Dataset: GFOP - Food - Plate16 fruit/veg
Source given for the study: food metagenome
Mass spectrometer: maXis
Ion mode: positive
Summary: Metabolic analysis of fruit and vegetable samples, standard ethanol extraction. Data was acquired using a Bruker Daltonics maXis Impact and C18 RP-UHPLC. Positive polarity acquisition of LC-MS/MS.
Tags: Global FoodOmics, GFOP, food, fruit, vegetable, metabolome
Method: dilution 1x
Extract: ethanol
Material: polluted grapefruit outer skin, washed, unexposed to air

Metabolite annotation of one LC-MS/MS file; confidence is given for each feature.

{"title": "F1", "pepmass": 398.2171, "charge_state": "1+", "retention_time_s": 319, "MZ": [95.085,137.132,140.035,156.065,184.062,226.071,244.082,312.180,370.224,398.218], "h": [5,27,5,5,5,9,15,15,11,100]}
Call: The ion is C20H32NO7+.
Peak formulas, by exact mass: m/z 398.218 C20H32NO7+ precursor; m/z 312.180 C16H26NO5+ (loss of C4H6O2); m/z 244.082 C10H14NO6+ (loss of C10H18O); m/z 226.071 C10H12NO5+ (loss of C10H20O2); m/z 156.065 C7H10NO3+; m/z 140.035 C6H6NO3+; m/z 137.132 C10H17+; m/z 95.085 C7H11+

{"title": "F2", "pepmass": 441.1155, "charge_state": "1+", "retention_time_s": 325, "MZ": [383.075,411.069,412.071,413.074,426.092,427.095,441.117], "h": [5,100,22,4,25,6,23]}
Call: C21H22NaO9+; most likely C21H22O9 as [M+Na]+. No structure assigned. Class: Flavonoids.
Peak formulas, by exact mass: m/z 441.117 C21H22NaO9+ precursor; m/z 426.092 C20H19NaO9+•; m/z 411.069 C19H16NaO9+ (loss of C2H6)
Ranked candidates for C21H22O9 [M+Na]+: 0.16 Natsudaidain, COc1ccc(-c2oc3c(OC)c(OC)c(OC)c(OC)c3c(=O)c2O)cc1OC; 0.04 Gardenin A, COc1cc(-c2cc(=O)c3c(O)c(OC)c(OC)c(OC)c3o2)cc(OC)c1OC; 0.04 COc1ccc(-c2oc3c(OC)c(OC)c(OC)c(O)c3c(=O)c2OC)cc1OC; 0.76 something else

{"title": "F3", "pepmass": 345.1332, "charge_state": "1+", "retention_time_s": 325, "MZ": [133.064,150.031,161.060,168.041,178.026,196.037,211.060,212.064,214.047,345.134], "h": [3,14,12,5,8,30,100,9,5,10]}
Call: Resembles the [M+H]+ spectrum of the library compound (COc1ccc(C=CC(=O)c2ccc(OC)cc2OC)cc1, m/z 299.1278); the precursor differs by +CH2O2. Formula C19H20O6, [M+H]+. Treat the relationship as a lead only.
Peak formulas, by exact mass: m/z 345.134 C19H21O6+ precursor; m/z 211.060 C10H11O5+ (loss of C9H10O); m/z 196.037 C9H8O5+•; m/z 161.060 C10H9O2+ (loss of C9H12O4); m/z 150.031 C8H6O3+•; m/z 133.064 C9H9O+

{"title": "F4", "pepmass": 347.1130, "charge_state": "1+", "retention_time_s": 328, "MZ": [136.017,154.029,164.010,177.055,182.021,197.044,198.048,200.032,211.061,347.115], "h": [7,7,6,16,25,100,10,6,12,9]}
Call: C18H19O7+; most likely C18H18O7 as [M+H]+. No structure assigned. Class: Flavonoids.
Peak formulas, by exact mass: m/z 347.115 C18H19O7+ precursor; m/z 197.044 C9H9O5+ (loss of C9H10O2); m/z 182.021 C8H6O5+•; m/z 177.055 C10H9O3+ (loss of C8H10O4)
Ranked candidates for C18H18O7 [M+H]+: 0.13 COc1cc(C2CC(=O)c3c(cc(OC)c(OC)c3O)O2)ccc1O (in silico); 0.07 3',5-Dihydroxy-4',6,7-trimethoxyflavanone, COc1ccc(C2CC(=O)c3c(cc(OC)c(OC)c3O)O2)cc1O; 0.05 Agestricin D, COc1cc(C2CC(=O)c3c(cc(OC)c(O)c3OC)O2)ccc1O; 0.75 something else

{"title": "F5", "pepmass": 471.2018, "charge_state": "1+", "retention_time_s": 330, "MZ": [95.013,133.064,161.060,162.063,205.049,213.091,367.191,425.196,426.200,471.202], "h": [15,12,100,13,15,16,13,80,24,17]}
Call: Level 3: C26H30O8 | [M+H]+ | Limonin or isomer | CC1(C)OC2CC(=O)OCC23C1CC(=O)C1(C)C3CCC2(C)C(c3ccoc3)OC(=O)C3OC321. Class: Prenol lipids.
Peak formulas, by exact mass: m/z 471.202 C26H31O8+ precursor; m/z 425.196 C25H29O6+ (loss of CH2O2); m/z 367.191 C23H27O4+ (loss of C3H4O4); m/z 213.091 C14H13O2+; m/z 205.049 C11H9O4+; m/z 161.060 C10H9O2+; m/z 133.064 C9H9O+; m/z 95.013 C5H3O2+

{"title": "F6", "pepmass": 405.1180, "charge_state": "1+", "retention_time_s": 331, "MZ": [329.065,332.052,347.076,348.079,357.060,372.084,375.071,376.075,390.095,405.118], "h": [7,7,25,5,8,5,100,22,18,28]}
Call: C20H21O9+; most likely C20H20O9 as [M+H]+. No structure assigned. Class: Flavonoids.
Peak formulas, by exact mass: m/z 405.118 C20H21O9+ precursor; m/z 390.095 C19H18O9+•; m/z 375.071 C18H15O9+ (loss of C2H6); m/z 357.060 C18H13O8+ (loss of C2H8O); m/z 347.076 C17H15O8+ (loss of C3H6O); m/z 329.065 C17H13O7+ (loss of C3H8O2)

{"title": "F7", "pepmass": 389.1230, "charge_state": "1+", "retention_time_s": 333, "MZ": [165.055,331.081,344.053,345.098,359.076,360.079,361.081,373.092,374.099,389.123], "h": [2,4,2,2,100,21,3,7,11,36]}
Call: The ion is C20H21O8+. Class: Flavonoids.
Peak formulas, by exact mass: m/z 389.123 C20H21O8+ precursor; m/z 374.099 C19H18O8+•; m/z 373.092 C19H17O8+ (loss of CH4); m/z 359.076 C18H15O8+ (loss of C2H6)

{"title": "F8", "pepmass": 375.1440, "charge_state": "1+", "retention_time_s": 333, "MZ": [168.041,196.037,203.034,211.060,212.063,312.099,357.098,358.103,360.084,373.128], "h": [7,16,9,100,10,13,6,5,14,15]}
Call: C20H23O7+; most likely C20H22O7 as [M+H]+. No structure assigned.
Peak formulas, by exact mass: m/z 312.099 C18H16O5+•; m/z 211.060 C10H11O5+ (loss of C10H12O2); m/z 203.034 C11H7O4+ (loss of C9H16O3); m/z 196.037 C9H8O5+•
Ranked candidates for C20H22O7 [M+H]+: 0.07 COc1ccc(C=CC(=O)c2c(O)cc(OC)c(OC)c2OC)cc1OC; 0.04 COc1ccc(C=CC(=O)c2c(OC)cc(OC)c(OC)c2O)cc1OC; 0.89 something else

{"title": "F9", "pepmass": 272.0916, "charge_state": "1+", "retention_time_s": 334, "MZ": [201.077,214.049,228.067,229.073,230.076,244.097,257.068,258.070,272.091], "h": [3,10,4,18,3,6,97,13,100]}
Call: C15H14NO4+; most likely C15H13NO4 as [M+H]+. No structure assigned.
Peak formulas, by exact mass: m/z 272.091 C15H14NO4+ precursor; m/z 257.068 C14H11NO4+•; m/z 244.097 C14H14NO3+ (loss of CO); m/z 229.073 C13H11NO3+•; m/z 214.049 C12H8NO3+ (loss of C3H6O)

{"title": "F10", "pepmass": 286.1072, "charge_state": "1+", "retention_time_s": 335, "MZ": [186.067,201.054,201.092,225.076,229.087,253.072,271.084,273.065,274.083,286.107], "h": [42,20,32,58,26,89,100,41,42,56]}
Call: The ion is C16H16NO4+.
Peak formulas, by exact mass: m/z 286.107 C16H16NO4+ precursor; m/z 271.084 C15H13NO4+•; m/z 253.072 C15H11NO3+•; m/z 229.087 C14H13O3+ (loss of C2H3NO); m/z 201.054 C12H9O3+ (loss of C4H7NO); m/z 186.067 C12H10O2+•
Ranked candidates: 0.07 Arborinine, COc1cc2c(c(O)c1OC)c(=O)c1ccccc1n2C as [M+H]+; 0.04 Tectochrysin, COc1cc(O)c2c(=O)cc(-c3ccccc3)oc2c1 as [M+NH4]+; 0.89 something else

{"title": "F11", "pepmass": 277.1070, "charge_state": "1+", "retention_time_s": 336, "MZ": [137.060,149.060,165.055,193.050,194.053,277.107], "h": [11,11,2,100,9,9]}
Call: C15H17O5+; most likely C15H16O5 as [M+H]+. No structure assigned. Class: Coumarins and derivatives.
Peak formulas, by exact mass: m/z 277.107 C15H17O5+ precursor; m/z 193.050 C10H9O4+ (loss of C5H8O); m/z 149.060 C9H9O2+ (loss of C6H8O3); m/z 137.060 C8H9O2+ (loss of C7H8O3)
Ranked candidates for C15H16O5 [M+H]+: 0.07 7-(2-hydroxy-3-methylbut-3-enoxy)-6-methoxychromen-2-one, C=C(C)C(O)COc1cc2oc(=O)ccc2cc1OC; 0.04 7-[(3,3-dimethyloxiran-2-yl)methoxy]-6-methoxychromen-2-one, COc1cc2ccc(=O)oc2cc1OCC1OC1(C)C; 0.89 something else

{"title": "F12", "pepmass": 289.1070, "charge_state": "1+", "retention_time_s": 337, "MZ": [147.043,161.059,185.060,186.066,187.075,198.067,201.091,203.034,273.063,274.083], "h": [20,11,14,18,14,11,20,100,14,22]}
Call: C16H17O5+; most likely C16H16O5 as [M+H]+. No structure assigned.
Peak formulas, by exact mass: m/z 274.083 C15H14O5+•; m/z 203.034 C11H7O4+ (loss of C5H10O); m/z 201.091 C13H13O2+ (loss of C3H4O3); m/z 198.067 C13H10O2+•; m/z 187.075 C12H11O2+ (loss of C4H6O3); m/z 185.060 C12H9O2+ (loss of C4H8O3); m/z 161.059 C10H9O2+ (loss of C6H8O3); m/z 147.043 C9H7O2+ (loss of C7H10O3)
